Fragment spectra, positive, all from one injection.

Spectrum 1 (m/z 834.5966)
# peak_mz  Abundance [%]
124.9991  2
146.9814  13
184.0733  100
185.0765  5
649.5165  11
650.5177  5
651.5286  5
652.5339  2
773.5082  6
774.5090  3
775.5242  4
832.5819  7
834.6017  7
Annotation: [M+H]+ of PC 40:6, C48H84NO8P. Estimated probability 0.96. Observed at 492 s.
Annotated peaks: 834.6017 = C48H85NO8P+ (precursor); 775.5242 = C45H76O8P+ (C3H9N lost)

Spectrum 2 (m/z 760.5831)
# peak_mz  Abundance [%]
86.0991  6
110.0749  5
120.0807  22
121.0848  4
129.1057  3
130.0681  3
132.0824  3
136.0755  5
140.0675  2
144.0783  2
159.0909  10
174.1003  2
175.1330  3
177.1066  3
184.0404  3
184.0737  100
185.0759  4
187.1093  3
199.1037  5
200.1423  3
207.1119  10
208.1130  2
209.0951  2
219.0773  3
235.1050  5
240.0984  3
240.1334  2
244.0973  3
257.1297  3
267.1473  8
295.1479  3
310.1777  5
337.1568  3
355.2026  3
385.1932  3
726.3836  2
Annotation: Lipid: PC 34:1 (C42H82NO8P, [M+H]+). Only the total of carbons and double bonds is known. Observed at 309 s.
Annotated peaks: 310.1777 = C13H29NO5P+; 136.0755 = C8H10NO+; 120.0807 = C8H10N+

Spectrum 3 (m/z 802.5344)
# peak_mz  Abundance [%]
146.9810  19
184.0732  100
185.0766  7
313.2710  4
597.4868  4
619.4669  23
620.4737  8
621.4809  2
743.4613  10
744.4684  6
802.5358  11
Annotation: The ion is C44H78NNaO8P+. Estimated probability 0.94. Observed at 529 s.
Annotated peaks: 802.5358 = C44H78NNaO8P+ (precursor); 743.4613 = C41H69NaO8P+ (C3H9N lost); 620.4737 = C35H68NNaO4P+; 146.9810 = C2H5NaO4P+

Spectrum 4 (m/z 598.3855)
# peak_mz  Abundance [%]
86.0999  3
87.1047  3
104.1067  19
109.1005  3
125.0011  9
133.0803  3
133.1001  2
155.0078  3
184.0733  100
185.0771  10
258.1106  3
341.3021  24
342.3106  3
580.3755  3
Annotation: [M+H]+ of LPC 24:5, C32H56NO7P (rule-based lipid annotation). Observed at 421 s.
Annotated peaks: 104.1067 = C5H14NO+

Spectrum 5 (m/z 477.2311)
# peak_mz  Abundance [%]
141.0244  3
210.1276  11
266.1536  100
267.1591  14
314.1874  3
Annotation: [M+H]+ of C29H33ClN2O2: Loperamide, CN(C)C(=O)C(CCN1CCC(O)(c2ccc(Cl)cc2)CC1)(c1ccccc1)c1ccccc1. Estimated probability 1.00. Observed at 308 s.
Annotated peaks: 266.1536 = C18H20NO+ (piece *CCC(C(=O)N(C)C)(c1ccccc1)c1ccccc1); 210.1276 = C15H16N+
Structure candidates for C29H33ClN2O2 [M+H]+, most likely first: Loperamide, CN(C)C(=O)C(CCN1CCC(O)(c2ccc(Cl)cc2)CC1)(c1ccccc1)c1ccccc1, p=100%; not listed, p=0%

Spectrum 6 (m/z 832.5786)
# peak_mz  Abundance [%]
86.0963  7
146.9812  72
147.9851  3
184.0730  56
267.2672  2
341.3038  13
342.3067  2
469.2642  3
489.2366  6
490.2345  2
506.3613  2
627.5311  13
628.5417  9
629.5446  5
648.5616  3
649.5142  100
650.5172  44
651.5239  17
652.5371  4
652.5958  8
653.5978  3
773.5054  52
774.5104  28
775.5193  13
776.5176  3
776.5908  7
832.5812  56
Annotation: Ion formula probably C46H84NNaO8P+. Estimated probability 0.61. Observed at 729 s.
Annotated peaks: 832.5812 = C46H84NNaO8P+ (precursor); 773.5054 = C43H75NaO8P+ (C3H9N lost); 489.2366 = C25H39NaO6P+; 341.3038 = C21H41O3+; 146.9812 = C2H5NaO4P+; 86.0963 = C5H12N+

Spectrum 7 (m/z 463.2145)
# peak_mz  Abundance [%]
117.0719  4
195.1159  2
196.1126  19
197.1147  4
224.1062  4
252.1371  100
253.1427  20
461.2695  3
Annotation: [M+H]+ of C28H31ClN2O2: desmethyl loperamide, CNC(=O)C(CCN1CCC(O)(c2ccc(Cl)cc2)CC1)(c1ccccc1)c1ccccc1. Estimated probability 0.99. Observed at 289 s.
Annotated peaks: 252.1371 = C17H18NO+ (piece *CCC(C(=O)NC)(c1ccccc1)c1ccccc1); 196.1126 = C14H14N+
Structure candidates for C28H31ClN2O2 [M+H]+, most likely first: desmethyl loperamide, CNC(=O)C(CCN1CCC(O)(c2ccc(Cl)cc2)CC1)(c1ccccc1)c1ccccc1, p=99%; not listed, p=1%

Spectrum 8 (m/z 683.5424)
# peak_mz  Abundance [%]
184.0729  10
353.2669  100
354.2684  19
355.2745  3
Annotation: The ion is C38H76NaO8+. Estimated probability 0.95. Observed at 462 s.

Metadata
Source: Homo sapiens
Acquired on: maXis
Material: plasma
Data set: S aureus infection biomarkers
